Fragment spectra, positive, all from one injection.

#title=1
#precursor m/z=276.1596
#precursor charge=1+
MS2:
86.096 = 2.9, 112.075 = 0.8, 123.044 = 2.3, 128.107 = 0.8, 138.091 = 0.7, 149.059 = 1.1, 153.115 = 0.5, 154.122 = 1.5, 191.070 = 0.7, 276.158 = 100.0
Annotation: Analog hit: Piperanine | O=C(C=CCCc1ccc2c(c1)OCO2)N1CCCCC1 | [M+H]+ | delta -12.0000 | -C. Ion C16H22NO3+, neutral C16H21NO3. Treat the relationship as a lead only. Observed at 351 s.
Peaks: 86.096 = C5H12N+; 112.075 = C6H10NO+; 123.044 = C7H7O2+; 128.107 = C7H14NO+; 138.091 = C8H12NO+; 149.059 = C9H9O2+; 154.122 = C9H16NO+; 191.070 = C11H11O3+ (loss of C5H11N); 276.158 = C16H22NO3+ precursor

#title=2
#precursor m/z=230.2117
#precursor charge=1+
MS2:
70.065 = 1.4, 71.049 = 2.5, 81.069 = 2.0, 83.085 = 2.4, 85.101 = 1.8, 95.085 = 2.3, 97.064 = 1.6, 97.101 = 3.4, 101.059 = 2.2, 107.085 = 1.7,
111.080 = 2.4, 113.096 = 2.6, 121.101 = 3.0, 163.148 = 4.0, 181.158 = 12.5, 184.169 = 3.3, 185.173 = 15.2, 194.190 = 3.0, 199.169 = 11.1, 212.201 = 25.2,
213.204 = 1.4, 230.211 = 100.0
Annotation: Likely formula C13H27NO2 ([M+H]+, ion C13H28NO2+). (p = 0.96). Observed at 349 s.
Peaks: 70.065 = C4H8N+; 71.049 = C4H7O+; 81.069 = C6H9+; 83.085 = C6H11+; 85.101 = C6H13+; 95.085 = C7H11+; 97.064 = C6H9O+; 97.101 = C7H13+; 101.059 = C5H9O2+; 107.085 = C8H11+; 111.080 = C7H11O+; 113.096 = C7H13O+; 121.101 = C9H13+; 163.148 = C12H19+ (loss of CH9NO2); 181.158 = C12H21O+ (loss of CH7NO); 184.169 = C11H22NO+ (loss of C2H6O); 194.190 = C13H24N+ (loss of 2 H2O); 199.169 = C12H23O2+ (loss of CH5N); 212.201 = C13H26NO+ (loss of H2O); 230.211 = C13H28NO2+ precursor

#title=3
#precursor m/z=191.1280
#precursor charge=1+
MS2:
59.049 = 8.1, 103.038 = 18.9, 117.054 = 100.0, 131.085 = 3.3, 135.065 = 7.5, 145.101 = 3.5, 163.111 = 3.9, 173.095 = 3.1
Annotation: Likely formula C9H18O4 ([M+H]+, ion C9H19O4+). (p = 0.95). Observed at 368 s.
Peaks: 59.049 = C3H7O+; 103.038 = C4H7O3+ (loss of C5H12O); 117.054 = C5H9O3+ (loss of C4H10O); 135.065 = C5H11O4+ (loss of C4H8)

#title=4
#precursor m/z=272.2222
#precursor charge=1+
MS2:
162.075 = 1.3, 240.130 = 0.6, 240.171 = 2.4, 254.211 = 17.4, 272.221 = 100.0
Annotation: The ion is C15H30NO3+. (p = 1.00). Observed at 330 s.
Peaks: 254.211 = C15H28NO2+ (loss of H2O); 272.221 = C15H30NO3+ precursor

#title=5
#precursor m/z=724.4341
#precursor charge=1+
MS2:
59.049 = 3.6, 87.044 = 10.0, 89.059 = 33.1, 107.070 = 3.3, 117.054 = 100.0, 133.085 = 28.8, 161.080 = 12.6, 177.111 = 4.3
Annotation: Likely formula C31H62O17 ([M+NH4]+, ion C31H66NO17+). Class: Carboxylic acids and derivatives. (p = 0.96). Observed at 298 s.
Peaks: 87.044 = C4H7O2+; 89.059 = C4H9O2+; 117.054 = C5H9O3+; 133.085 = C6H13O3+; 161.080 = C7H13O4+; 177.111 = C8H17O4+
Possible structures for C31H62O17 [M+NH4]+ (probability): COC(=O)COCCOCCOCCOCCOCCOCCOCCOCCOCCOCCOCCOCCOCCOCCO, p=44%; O=C(O)CCOCCOCCOCCOCCOCCOCCOCCOCCOCCOCCOCCOCCOCCOCCO, p=9%; something else, p=47%

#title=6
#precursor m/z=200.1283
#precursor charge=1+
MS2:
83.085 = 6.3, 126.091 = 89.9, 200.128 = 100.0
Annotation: Likely formula C10H17NO3 ([M+H]+, ion C10H18NO3+). (p = 0.96). Observed at 288 s.
Peaks: 83.085 = C6H11+; 126.091 = C7H12NO+ (loss of C3H6O2); 200.128 = C10H18NO3+ precursor

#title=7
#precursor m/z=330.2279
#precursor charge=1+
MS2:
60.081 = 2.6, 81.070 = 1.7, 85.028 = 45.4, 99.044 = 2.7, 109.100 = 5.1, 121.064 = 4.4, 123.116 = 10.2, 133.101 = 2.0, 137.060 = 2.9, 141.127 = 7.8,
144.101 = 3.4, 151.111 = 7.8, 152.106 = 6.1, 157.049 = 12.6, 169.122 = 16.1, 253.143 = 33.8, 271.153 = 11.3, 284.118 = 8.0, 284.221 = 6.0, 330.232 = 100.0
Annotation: CAR 10:1;O, C17H31NO5, [M+H]+; acylcarnitine by its class-specific fragments. Observed at 332 s.
Peaks: 60.081 = C3H10N+; 85.028 = C4H5O2+; 99.044 = C5H7O2+; 109.100 = C8H13+; 121.064 = C8H9O+; 123.116 = C9H15+; 133.101 = C10H13+; 137.060 = C8H9O2+; 141.127 = C9H17O+; 144.101 = C7H14NO2+; 151.111 = C10H15O+; 152.106 = C9H14NO+; 157.049 = C7H9O4+; 169.122 = C10H17O2+; 253.143 = C14H21O4+ (loss of C3H11NO); 271.153 = C14H23O5+ (loss of C3H9N); 284.221 = C16H30NO3+ (loss of CH2O2)

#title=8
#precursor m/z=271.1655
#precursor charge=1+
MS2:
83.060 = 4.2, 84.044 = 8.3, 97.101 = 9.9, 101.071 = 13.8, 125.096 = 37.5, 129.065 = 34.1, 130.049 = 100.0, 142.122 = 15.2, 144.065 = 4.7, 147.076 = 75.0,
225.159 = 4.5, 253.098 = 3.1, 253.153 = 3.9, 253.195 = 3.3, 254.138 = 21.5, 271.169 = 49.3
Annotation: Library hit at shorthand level: FA 8:1 amide of glutamine | C13H22N2O4 | [M+H]+. Belongs to N-acyl amide. Observed at 274 s.
Peaks: 83.060 = C4H7N2+; 84.044 = C4H6NO+; 97.101 = C7H13+; 101.071 = C4H9N2O+; 125.096 = C8H13O+; 129.065 = C5H9N2O2+; 130.049 = C5H8NO3+; 142.122 = C8H16NO+; 147.076 = C5H11N2O3+; 225.159 = C12H21N2O2+ (loss of CH2O2); 253.153 = C13H21N2O3+ (loss of H2O); 254.138 = C13H20NO4+ (loss of NH3)

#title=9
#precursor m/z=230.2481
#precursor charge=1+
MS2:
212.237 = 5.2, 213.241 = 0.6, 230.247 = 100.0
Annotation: Likely formula C14H31NO ([M+H]+, ion C14H32NO+). (p = 0.97). Observed at 362 s.
Peaks: 212.237 = C14H30N+ (loss of H2O); 230.247 = C14H32NO+ precursor

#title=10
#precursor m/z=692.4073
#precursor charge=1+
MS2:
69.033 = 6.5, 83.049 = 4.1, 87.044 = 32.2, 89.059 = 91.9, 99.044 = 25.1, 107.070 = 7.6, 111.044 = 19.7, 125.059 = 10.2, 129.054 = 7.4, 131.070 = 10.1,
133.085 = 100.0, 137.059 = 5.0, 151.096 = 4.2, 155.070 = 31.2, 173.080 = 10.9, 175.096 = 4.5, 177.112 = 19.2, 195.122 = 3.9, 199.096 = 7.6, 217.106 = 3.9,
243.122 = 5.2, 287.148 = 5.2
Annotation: Likely formula C30H58O16 ([M+NH4]+, ion C30H62NO16+). (p = 0.98). Observed at 254 s.
Peaks: 69.033 = C4H5O+; 83.049 = C5H7O+; 87.044 = C4H7O2+; 89.059 = C4H9O2+; 99.044 = C5H7O2+; 107.070 = C4H11O3+; 111.044 = C6H7O2+; 125.059 = C7H9O2+; 129.054 = C6H9O3+; 131.070 = C6H11O3+; 133.085 = C6H13O3+; 137.059 = C8H9O2+; 151.096 = C6H15O4+; 155.070 = C8H11O3+; 173.080 = C8H13O4+; 175.096 = C8H15O4+; 177.112 = C8H17O4+; 199.096 = C10H15O4+; 243.122 = C12H19O5+; 287.148 = C14H23O6+

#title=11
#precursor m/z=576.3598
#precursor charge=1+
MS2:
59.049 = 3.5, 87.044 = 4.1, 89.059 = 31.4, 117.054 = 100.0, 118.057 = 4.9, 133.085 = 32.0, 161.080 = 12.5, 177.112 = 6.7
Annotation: Likely formula C25H50O13 ([M+NH4]+, ion C25H54NO13+). Class: Carboxylic acids and derivatives. (p = 0.99). Observed at 269 s.
Peaks: 87.044 = C4H7O2+; 89.059 = C4H9O2+; 117.054 = C5H9O3+; 133.085 = C6H13O3+; 161.080 = C7H13O4+; 177.112 = C8H17O4+
Possible structures for C25H50O13 [M+NH4]+ (probability): CCOCCOCCOCCOCCOCCOCCOCCOCCOCCOCCOCC(=O)OC, p=29%; CCOC(=O)CCOCCOCCOCCOCCOCCOCCOCCOCCOCCOCCO, p=6%; something else, p=65%

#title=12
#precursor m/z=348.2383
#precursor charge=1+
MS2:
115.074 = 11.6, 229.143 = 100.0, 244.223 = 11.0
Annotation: The ion is C17H34NO6+. (p = 0.96). Observed at 330 s.
Peaks: 115.074 = C6H11O2+; 229.143 = C12H21O4+

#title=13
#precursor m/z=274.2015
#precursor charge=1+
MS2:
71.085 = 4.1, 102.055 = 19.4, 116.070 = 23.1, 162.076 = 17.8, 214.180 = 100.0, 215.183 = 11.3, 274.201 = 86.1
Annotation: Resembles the [M+H]+ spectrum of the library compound (CCCCCCCCNC(CC(=O)O)C(=O)O, m/z 246.1700); the precursor differs by +C2H4. So [M+H]+ of C14H27NO4. The link is tentative. Observed at 275 s.
Peaks: 71.085 = C5H11+; 102.055 = C4H8NO2+; 116.070 = C5H10NO2+; 162.076 = C6H12NO4+; 214.180 = C12H24NO2+ (loss of C2H4O2); 274.201 = C14H28NO4+ precursor

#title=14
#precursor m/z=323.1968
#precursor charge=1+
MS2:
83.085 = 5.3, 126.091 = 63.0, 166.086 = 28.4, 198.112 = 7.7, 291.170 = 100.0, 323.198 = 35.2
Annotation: Likely formula C17H26N2O4 ([M+H]+, ion C17H27N2O4+). (p = 0.74). Observed at 331 s.
Peaks: 83.085 = C6H11+; 126.091 = C7H12NO+; 166.086 = C9H12NO2+; 198.112 = C10H16NO3+; 291.170 = C16H23N2O3+ (loss of CH4O); 323.198 = C17H27N2O4+ precursor

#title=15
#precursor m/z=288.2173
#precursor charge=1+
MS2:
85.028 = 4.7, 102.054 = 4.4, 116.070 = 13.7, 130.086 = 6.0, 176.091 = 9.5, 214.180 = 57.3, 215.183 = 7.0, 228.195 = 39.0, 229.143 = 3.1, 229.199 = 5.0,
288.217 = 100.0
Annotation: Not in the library, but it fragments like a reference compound (CCCCCCCCCNC(CC(=O)O)C(=O)O) offset by +28.0313 = +C2H4. That gives C15H29NO4 ([M+H]+). Treat the relationship as a lead only. Observed at 361 s.
Peaks: 102.054 = C4H8NO2+; 116.070 = C5H10NO2+; 130.086 = C6H12NO2+; 214.180 = C12H24NO2+ (loss of C3H6O2); 228.195 = C13H26NO2+ (loss of C2H4O2); 288.217 = C15H30NO4+ precursor

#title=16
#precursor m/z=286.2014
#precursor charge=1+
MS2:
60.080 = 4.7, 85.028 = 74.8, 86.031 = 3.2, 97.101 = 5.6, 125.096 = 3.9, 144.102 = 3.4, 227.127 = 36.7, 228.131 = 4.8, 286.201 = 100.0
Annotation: The ion is C15H28NO4+. Class: Fatty Acyls. (p = 1.00). Observed at 341 s.
Peaks: 60.080 = C3H10N+; 85.028 = C4H5O2+; 97.101 = C7H13+; 125.096 = C8H13O+; 144.102 = C7H14NO2+; 227.127 = C12H19O4+ (loss of C3H9N); 286.201 = C15H28NO4+ precursor

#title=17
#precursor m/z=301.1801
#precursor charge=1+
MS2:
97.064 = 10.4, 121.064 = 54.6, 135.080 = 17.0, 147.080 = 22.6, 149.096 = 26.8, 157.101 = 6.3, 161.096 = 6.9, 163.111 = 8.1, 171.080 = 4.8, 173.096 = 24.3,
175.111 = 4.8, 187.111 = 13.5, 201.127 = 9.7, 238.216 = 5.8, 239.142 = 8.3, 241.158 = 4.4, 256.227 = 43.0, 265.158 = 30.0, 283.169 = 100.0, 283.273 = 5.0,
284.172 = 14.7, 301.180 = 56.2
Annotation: Likely formula C19H24O3 ([M+H]+, ion C19H25O3+). Class: Steroids and steroid derivatives. (p = 0.99). Observed at 342 s.
Peaks: 97.064 = C6H9O+; 121.064 = C8H9O+; 135.080 = C9H11O+; 147.080 = C10H11O+; 149.096 = C10H13O+; 157.101 = C12H13+; 161.096 = C11H13O+; 163.111 = C11H15O+; 171.080 = C12H11O+; 173.096 = C12H13O+; 175.111 = C12H15O+; 187.111 = C13H15O+; 201.127 = C14H17O+; 239.142 = C17H19O+ (loss of C2H6O2); 241.158 = C17H21O+ (loss of C2H4O2); 265.158 = C19H21O+ (loss of 2 H2O); 283.169 = C19H23O2+ (loss of H2O); 301.180 = C19H25O3+ precursor
Possible structures for C19H24O3 [M+H]+ (probability): CC12C=CC(=O)C=C1CCC1C2C(O)CC2(C)C(=O)CCC12, p=15%; CC12C=CC(=O)CC1=CC(O)C1C2CCC2(C)C(=O)CCC12, p=4%; CC12C=CC(=O)C=C1CCC1C2CC(O)C2(C)C(=O)CCC12, p=3%; 14-Hydroxyandrosta-1,4-diene-3,17-dione, CC12C=CC(=O)C=C1CCC1C2CCC2(C)C(=O)CCC12O, p=3%; something else, p=75%

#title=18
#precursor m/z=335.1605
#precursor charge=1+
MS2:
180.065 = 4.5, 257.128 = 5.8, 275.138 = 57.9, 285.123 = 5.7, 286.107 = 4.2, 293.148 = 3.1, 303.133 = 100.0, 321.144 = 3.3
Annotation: Likely formula C17H22N2O5 ([M+H]+, ion C17H23N2O5+). (p = 0.88). Observed at 353 s.
Peaks: 180.065 = C9H10NO3+; 257.128 = C15H17N2O2+ (loss of C2H6O3); 275.138 = C15H19N2O3+ (loss of C2H4O2); 285.123 = C16H17N2O3+ (loss of CH6O2); 303.133 = C16H19N2O4+ (loss of CH4O)

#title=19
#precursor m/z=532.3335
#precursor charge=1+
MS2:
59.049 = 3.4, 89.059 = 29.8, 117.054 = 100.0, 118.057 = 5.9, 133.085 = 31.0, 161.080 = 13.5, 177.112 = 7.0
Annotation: Likely formula C23H46O12 ([M+NH4]+, ion C23H50NO12+). Class: Carboxylic acids and derivatives. (p = 0.99). Observed at 259 s.
Peaks: 89.059 = C4H9O2+; 117.054 = C5H9O3+; 133.085 = C6H13O3+; 161.080 = C7H13O4+; 177.112 = C8H17O4+
Possible structures for C23H46O12 [M+NH4]+ (probability): CCOCCOCCOCCOCCOCCOCCOCCOCCOCCOCC(=O)OC, p=30%; CCOC(=O)CCOCCOCCOCCOCCOCCOCCOCCOCCOCCO, p=8%; something else, p=62%

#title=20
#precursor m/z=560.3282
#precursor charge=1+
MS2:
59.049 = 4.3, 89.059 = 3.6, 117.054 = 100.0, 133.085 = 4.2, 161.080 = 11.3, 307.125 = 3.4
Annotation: Likely formula C24H46O13 ([M+NH4]+, ion C24H50NO13+). (p = 0.96). Observed at 305 s.
Peaks: 59.049 = C3H7O+; 117.054 = C5H9O3+; 133.085 = C6H13O3+; 161.080 = C7H13O4+
Possible structures for C24H46O13 [M+NH4]+ (probability): CCOC(=O)CCOCCOCCOCCOCCOCCOCCOCCOCCOCC(=O)OC, p=39%; COC(=O)CCOCCOCCOCCOCCOCCOCCOCCOCCOCCC(=O)OC, p=5%; something else, p=56%

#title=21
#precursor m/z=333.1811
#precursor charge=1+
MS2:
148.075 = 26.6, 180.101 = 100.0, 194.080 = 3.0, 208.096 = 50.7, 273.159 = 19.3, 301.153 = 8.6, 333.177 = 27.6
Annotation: Likely formula C18H24N2O4 ([M+H]+, ion C18H25N2O4+). (p = 0.96). Observed at 357 s.
Peaks: 148.075 = C9H10NO+; 180.101 = C10H14NO2+; 208.096 = C11H14NO3+; 273.159 = C16H21N2O2+ (loss of C2H4O2); 301.153 = C17H21N2O3+ (loss of CH4O); 333.177 = C18H25N2O4+ precursor

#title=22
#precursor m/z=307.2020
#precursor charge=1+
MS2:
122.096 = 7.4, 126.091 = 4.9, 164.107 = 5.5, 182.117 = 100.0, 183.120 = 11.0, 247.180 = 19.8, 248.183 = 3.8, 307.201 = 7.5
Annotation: Likely formula C17H26N2O3 ([M+H]+, ion C17H27N2O3+). (p = 0.81). Observed at 362 s.
Peaks: 122.096 = C8H12N+; 126.091 = C7H12NO+; 164.107 = C10H14NO+; 182.117 = C10H16NO2+; 247.180 = C15H23N2O+ (loss of C2H4O2); 307.201 = C17H27N2O3+ precursor

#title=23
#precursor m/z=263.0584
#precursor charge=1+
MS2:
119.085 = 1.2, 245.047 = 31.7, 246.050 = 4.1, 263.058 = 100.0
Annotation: Best structure, with high confidence: Clonixin, Cc1c(Cl)cccc1Nc1ncccc1C(=O)O (C13H11ClN2O2, [M+H]+). (p = 0.94). Observed at 353 s.
Peaks: 245.047 = C13H10ClN2O+ (loss of H2O); 263.058 = C13H12ClN2O2+ precursor
Possible structures for C13H11ClN2O2 [M+H]+ (probability): Clonixin, Cc1c(Cl)cccc1Nc1ncccc1C(=O)O, p=94%; something else, p=6%

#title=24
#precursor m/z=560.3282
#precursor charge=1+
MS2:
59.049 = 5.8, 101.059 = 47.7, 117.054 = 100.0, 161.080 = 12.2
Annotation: Likely formula C24H46O13 ([M+NH4]+, ion C24H50NO13+). Class: Carboxylic acids and derivatives. (p = 0.99). Observed at 345 s.
Peaks: 59.049 = C3H7O+; 101.059 = C5H9O2+; 117.054 = C5H9O3+; 161.080 = C7H13O4+
Possible structures for C24H46O13 [M+NH4]+ (probability): CCOC(=O)CCOCCOCCOCCOCCOCCOCCOCCOCCOCC(=O)OC, p=10%; COC(=O)CCCOCCOCCOCCOCCOCCOCCOCCOCCOCC(=O)OC (in silico), p=4%; COC(=O)COCCOCCOCCOCCOCCOCCOCCOCCOCCOCC(C)=O (in silico), p=3%; something else, p=83%

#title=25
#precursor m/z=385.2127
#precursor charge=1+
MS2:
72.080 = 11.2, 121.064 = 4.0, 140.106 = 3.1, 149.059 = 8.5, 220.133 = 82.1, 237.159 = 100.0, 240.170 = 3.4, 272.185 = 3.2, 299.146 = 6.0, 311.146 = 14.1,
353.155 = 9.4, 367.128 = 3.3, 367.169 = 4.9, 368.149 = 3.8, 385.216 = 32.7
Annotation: The ion is C22H29N2O4+. (p = 1.00). Observed at 301 s.
Peaks: 72.080 = C4H10N+; 121.064 = C8H9O+; 149.059 = C9H9O2+; 220.133 = C13H18NO2+; 237.159 = C13H21N2O2+

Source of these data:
Source given for the study: environmental samples
Instrument: LTQ Orbitrap Elite
Preparation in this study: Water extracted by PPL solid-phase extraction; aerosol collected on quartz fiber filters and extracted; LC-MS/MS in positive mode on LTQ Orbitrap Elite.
Material: seawater or river water
Latitude and longitude as deposited: 32.55 N, 117.08 W
Site: Tijuana River
Setting: river water (Tijuana River)
Extract: PPL solid-phase extraction
Method: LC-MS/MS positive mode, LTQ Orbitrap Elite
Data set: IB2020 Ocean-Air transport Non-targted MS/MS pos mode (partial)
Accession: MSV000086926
